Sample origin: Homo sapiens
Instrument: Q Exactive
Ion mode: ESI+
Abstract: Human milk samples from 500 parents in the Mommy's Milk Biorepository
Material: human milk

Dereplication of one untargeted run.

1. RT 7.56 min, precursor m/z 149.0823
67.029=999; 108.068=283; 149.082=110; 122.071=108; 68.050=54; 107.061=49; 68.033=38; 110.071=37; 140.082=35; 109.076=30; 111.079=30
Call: Main product ions: 122.071 C6H8N3+, 107.061 C6H7N2+, 68.050 C4H6N+, 67.029 C3H3N2+. Ion formula C7H9N4+; adduct and structure open.

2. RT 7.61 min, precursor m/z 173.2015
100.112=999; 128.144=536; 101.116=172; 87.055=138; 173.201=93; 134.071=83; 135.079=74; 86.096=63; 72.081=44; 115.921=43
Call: Assigned ions: 128.144 C8H18N+, 100.112 C6H14N+, 86.096 C5H12N+, 72.081 C4H10N+. Ion C10H25N2+, likely [M+H]+ of C10H24N2; structure open. Class: Organonitrogen compounds.

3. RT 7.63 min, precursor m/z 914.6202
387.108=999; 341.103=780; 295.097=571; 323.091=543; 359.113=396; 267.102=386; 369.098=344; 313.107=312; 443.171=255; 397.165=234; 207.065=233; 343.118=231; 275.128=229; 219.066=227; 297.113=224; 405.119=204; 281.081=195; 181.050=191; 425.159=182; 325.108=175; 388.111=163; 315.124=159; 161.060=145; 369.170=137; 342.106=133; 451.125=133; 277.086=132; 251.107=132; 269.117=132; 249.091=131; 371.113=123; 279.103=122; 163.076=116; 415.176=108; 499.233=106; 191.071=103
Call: Unknown.

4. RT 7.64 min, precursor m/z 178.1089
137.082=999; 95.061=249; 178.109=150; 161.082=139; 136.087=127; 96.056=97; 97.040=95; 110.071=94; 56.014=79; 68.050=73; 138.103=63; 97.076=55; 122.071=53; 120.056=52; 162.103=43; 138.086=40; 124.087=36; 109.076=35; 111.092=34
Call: Fragments: 161.082 C8H9N4+, 137.082 C6H9N4+, 136.087 C7H10N3+, 110.071 C5H8N3+, 96.056 C4H6N3+, 95.061 C5H7N2+. Ion formula C8H12N5+; adduct and structure open.

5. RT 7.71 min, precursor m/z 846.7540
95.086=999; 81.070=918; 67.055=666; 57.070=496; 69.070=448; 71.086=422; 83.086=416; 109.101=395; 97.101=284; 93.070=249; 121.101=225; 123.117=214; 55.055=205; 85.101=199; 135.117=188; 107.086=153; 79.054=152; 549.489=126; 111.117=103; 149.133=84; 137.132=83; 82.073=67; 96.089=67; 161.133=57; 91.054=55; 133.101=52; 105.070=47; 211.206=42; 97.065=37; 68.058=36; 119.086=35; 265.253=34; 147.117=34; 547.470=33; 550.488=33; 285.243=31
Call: Fragments: 95.086 C7H11+, 81.070 C6H9+, 67.055 C5H7+. Ion C53H100NO6+, likely [M+NH4]+ of C53H96O6; structure open. Class: Glycerolipids.
